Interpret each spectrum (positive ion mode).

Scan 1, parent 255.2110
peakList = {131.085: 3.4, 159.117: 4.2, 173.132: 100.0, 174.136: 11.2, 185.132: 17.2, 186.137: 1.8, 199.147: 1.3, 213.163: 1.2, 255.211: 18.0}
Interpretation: The ion is C19H27+. May be an in-source fragment. (p = 1.00). RT = 392 s.
Fragment ions: 159.117 C12H15+; 173.132 C13H17+; 185.132 C14H17+; 255.211 C19H27+ (precursor)

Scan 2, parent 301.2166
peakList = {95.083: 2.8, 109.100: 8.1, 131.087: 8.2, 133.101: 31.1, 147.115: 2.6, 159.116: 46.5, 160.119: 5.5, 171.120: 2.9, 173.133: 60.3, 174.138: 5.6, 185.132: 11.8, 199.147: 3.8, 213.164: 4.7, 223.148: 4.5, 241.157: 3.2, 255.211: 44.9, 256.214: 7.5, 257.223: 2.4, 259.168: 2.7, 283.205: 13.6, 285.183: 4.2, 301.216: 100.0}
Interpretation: The ion is C20H29O2+. Likely class: Prenol lipids. (p = 1.00). RT = 393 s.
Fragment ions: 109.100 C8H13+; 131.087 C10H11+; 133.101 C10H13+; 147.115 C11H15+; 159.116 C12H15+; 173.133 C13H17+; 185.132 C14H17+; 199.147 C15H19+; 213.164 C16H21+; 223.148 C17H19+; 241.157 C17H21O+; 255.211 C19H27+; 259.168 C17H23O2+; 283.205 C20H27O+; 285.183 C19H25O2+; 301.216 C20H29O2+ (precursor)

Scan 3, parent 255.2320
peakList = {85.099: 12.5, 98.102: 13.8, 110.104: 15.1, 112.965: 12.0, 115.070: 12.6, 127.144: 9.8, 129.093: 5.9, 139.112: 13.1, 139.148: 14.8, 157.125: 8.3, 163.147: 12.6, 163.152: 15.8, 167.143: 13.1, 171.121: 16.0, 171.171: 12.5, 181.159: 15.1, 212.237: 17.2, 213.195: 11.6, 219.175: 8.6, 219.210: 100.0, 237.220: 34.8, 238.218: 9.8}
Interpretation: Ion C16H31O2+, likely [M+H]+ of C16H30O2; structure open. (p = 0.98). RT = 433 s.
Structure candidates for C16H30O2 [M+H]+, most likely first: 5-Dodecyldihydro-2(3H)-furanone, CCCCCCCCCCCCC1CCC(=O)O1 (0.15); 11-hexyl-oxacycloundecan-2-one, CCCCCCC1CCCCCCCCC(=O)O1 (0.08); 9-octyloxonan-2-one, CCCCCCCCC1CCCCCCC(=O)O1 (0.04); 12-pentyl-oxacyclododecan-2-one, CCCCCC1CCCCCCCCCC(=O)O1 (0.03); not listed (0.70)
Fragment ions: 129.093 C7H13O2+; 139.112 C9H15O+; 139.148 C10H19+; 167.143 C11H19O+; 181.159 C12H21O+; 219.210 C16H27+; 237.220 C16H29O+

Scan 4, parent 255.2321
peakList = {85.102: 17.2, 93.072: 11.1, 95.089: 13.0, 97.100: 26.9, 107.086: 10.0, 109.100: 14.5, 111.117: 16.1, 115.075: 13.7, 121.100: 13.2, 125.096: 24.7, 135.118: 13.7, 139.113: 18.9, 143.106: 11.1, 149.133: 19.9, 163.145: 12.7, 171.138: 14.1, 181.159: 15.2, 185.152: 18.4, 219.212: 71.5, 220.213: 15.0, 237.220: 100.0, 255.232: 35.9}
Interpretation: The ion is C16H31O2+. (p = 1.00). RT = 434 s.
Fragment ions: 85.102 C6H13+; 93.072 C7H9+; 97.100 C7H13+; 107.086 C8H11+; 109.100 C8H13+; 111.117 C8H15+; 115.075 C6H11O2+; 121.100 C9H13+; 125.096 C8H13O+; 135.118 C10H15+; 139.113 C9H15O+; 143.106 C8H15O2+; 171.138 C10H19O2+; 181.159 C12H21O+; 185.152 C11H21O2+; 219.212 C16H27+; 237.220 C16H29O+; 255.232 C16H31O2+ (precursor)

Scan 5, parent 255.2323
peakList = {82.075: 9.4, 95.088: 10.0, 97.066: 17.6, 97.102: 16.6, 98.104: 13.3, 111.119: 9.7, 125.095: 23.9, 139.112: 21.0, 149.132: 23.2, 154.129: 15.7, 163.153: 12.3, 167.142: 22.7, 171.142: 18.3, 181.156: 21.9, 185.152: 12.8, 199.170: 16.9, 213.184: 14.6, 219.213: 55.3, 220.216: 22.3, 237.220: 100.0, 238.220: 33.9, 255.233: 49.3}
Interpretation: The ion is C16H31O2+. (p = 0.99). RT = 435 s.
Fragment ions: 97.066 C6H9O+; 97.102 C7H13+; 125.095 C8H13O+; 139.112 C9H15O+; 167.142 C11H19O+; 185.152 C11H21O2+; 199.170 C12H23O2+; 213.184 C13H25O2+; 237.220 C16H29O+; 255.233 C16H31O2+ (precursor)

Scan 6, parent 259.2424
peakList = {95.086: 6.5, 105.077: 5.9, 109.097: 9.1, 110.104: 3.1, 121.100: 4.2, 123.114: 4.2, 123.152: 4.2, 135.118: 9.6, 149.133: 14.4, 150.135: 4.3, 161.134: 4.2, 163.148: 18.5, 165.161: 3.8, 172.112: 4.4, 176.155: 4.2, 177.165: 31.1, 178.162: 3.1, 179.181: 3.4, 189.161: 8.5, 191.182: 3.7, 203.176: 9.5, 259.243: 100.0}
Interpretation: The ion is C19H31+. (p = 1.00). RT = 437 s.
Fragment ions: 95.086 C7H11+; 121.100 C9H13+; 135.118 C10H15+; 149.133 C11H17+; 161.134 C12H17+; 163.148 C12H19+; 177.165 C13H21+; 179.181 C13H23+; 259.243 C19H31+ (precursor)

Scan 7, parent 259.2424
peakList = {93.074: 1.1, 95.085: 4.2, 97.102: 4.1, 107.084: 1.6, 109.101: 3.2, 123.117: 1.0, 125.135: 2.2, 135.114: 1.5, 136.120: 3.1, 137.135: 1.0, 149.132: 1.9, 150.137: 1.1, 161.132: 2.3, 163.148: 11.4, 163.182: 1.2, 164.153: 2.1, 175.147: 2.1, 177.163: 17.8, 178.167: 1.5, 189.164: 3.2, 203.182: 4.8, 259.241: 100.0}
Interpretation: The ion is C19H31+. (p = 0.99). RT = 440 s.
Fragment ions: 95.085 C7H11+; 97.102 C7H13+; 107.084 C8H11+; 109.101 C8H13+; 123.117 C9H15+; 149.132 C11H17+; 161.132 C12H17+; 163.148 C12H19+; 175.147 C13H19+; 177.163 C13H21+; 189.164 C14H21+; 259.241 C19H31+ (precursor)

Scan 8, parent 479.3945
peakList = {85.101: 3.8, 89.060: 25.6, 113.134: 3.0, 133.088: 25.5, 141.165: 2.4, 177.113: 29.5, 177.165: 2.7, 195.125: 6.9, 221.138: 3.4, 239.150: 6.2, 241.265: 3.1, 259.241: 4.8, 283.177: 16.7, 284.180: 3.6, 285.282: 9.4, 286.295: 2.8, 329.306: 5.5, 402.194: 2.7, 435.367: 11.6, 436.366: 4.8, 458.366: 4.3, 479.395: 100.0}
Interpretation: Ion C26H55O7+, likely [M+H]+ of C26H54O7; structure open. (p = 0.92). RT = 444 s.
Structure candidates for C26H54O7 [M+H]+, most likely first: 3,6,9,12,15,18-Hexaoxadotriacontan-1-ol, CCCCCCCCCCCCCCOCCOCCOCCOCCOCCOCCO (0.47); not listed (0.53)
Fragment ions: 85.101 C6H13+; 113.134 C8H17+; 141.165 C10H21+; 177.165 C13H21+; 239.150 C10H23O6+; 259.241 C19H31+; 283.177 C12H27O7+; 329.306 C20H41O3+; 435.367 C24H51O6+; 479.395 C26H55O7+ (precursor)

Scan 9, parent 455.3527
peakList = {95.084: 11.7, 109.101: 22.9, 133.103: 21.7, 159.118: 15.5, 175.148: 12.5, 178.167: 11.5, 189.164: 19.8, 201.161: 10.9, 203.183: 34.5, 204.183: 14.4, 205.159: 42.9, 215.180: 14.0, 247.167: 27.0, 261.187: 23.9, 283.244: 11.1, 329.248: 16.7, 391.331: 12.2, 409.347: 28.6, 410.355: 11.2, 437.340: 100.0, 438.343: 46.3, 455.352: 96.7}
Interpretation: The ion is C30H47O3+. (p = 0.97). RT = 449 s.
Fragment ions: 95.084 C7H11+; 109.101 C8H13+; 133.103 C10H13+; 159.118 C12H15+; 175.148 C13H19+; 189.164 C14H21+; 205.159 C14H21O+; 215.180 C16H23+; 247.167 C16H23O2+; 261.187 C17H25O2+; 283.244 C21H31+; 329.248 C22H33O2+; 391.331 C29H43+; 409.347 C29H45O+; 437.340 C30H45O2+; 455.352 C30H47O3+ (precursor)

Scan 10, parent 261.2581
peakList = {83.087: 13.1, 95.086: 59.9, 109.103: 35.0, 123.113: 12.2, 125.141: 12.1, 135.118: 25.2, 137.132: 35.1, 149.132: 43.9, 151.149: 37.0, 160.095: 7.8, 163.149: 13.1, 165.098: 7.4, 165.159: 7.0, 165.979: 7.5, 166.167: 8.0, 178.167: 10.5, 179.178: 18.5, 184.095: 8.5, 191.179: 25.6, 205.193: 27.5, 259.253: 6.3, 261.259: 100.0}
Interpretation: The ion is C19H33+. (p = 1.00). RT = 454 s.
Fragment ions: 83.087 C6H11+; 95.086 C7H11+; 109.103 C8H13+; 135.118 C10H15+; 137.132 C10H17+; 149.132 C11H17+; 151.149 C11H19+; 163.149 C12H19+; 179.178 C13H23+; 191.179 C14H23+; 205.193 C15H25+

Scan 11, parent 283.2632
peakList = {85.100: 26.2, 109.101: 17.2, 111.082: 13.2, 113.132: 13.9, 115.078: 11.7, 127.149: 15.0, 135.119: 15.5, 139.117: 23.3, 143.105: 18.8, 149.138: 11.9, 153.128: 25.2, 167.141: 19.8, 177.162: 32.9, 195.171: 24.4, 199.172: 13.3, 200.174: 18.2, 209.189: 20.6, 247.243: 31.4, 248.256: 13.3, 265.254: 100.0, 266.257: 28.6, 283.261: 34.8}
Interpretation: The ion is C18H35O2+. (p = 0.99). RT = 467 s.
Fragment ions: 85.100 C6H13+; 109.101 C8H13+; 113.132 C8H17+; 127.149 C9H19+; 143.105 C8H15O2+; 153.128 C10H17O+; 167.141 C11H19O+; 209.189 C14H25O+; 247.243 C18H31+; 265.254 C18H33O+; 283.261 C18H35O2+ (precursor)

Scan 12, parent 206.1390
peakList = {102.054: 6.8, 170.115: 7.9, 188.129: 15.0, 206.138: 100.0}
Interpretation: Best structure, with high confidence: Dexpanthenol, CC(C)(CO)C(O)C(=O)NCCCO (C9H19NO4, [M+H]+). (p = 0.93). RT = 493 s.
Structure candidates for C9H19NO4 [M+H]+, most likely first: Dexpanthenol, CC(C)(CO)C(O)C(=O)NCCCO (0.93); not listed (0.07)
Fragment ions: 102.054 C4H8NO2+ (piece *C(=O)NCCCO); 188.129 C9H18NO3+; 206.138 C9H20NO4+ (precursor)

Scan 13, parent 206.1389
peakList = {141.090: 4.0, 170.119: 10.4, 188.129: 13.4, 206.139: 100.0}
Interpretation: Ion C9H20NO4+, likely [M+H]+ of C9H19NO4; structure open. (p = 0.92). RT = 495 s.
Structure candidates for C9H19NO4 [M+H]+, most likely first: Dexpanthenol, CC(C)(CO)C(O)C(=O)NCCCO (0.43); 2-propylazepane-3,4,5,6-tetrol, CCCC1NCC(O)C(O)C(O)C1O (0.08); 2-(hydroxymethyl)-6-propylpiperidine-3,4,5-triol, CCCC1NC(CO)C(O)C(O)C1O (0.08); CCCC(O)C1NC(CO)C(O)C1O (0.06); not listed (0.35)
Fragment ions: 141.090 C8H13O2+; 170.119 C9H16NO2+; 188.129 C9H18NO3+; 206.139 C9H20NO4+ (precursor)

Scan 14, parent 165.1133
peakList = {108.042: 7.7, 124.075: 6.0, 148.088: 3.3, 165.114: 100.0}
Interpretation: Ion C8H13N4+, likely [M+H]+ of C8H12N4; structure open. (p = 0.93). RT = 596 s.
Structure candidates for C8H12N4 [M+H]+, most likely first: 2-N-prop-2-enylpyridine-2,3,5-triamine, C=CCNc1ncc(N)cc1N (0.20); not listed (0.80)
Fragment ions: 148.088 C8H10N3+; 165.114 C8H13N4+ (precursor)

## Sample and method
Species: Homo sapiens
Acquired on: maXis
Preparation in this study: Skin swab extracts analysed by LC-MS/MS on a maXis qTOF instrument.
Material: skin swab extract
Data set: skin swabs
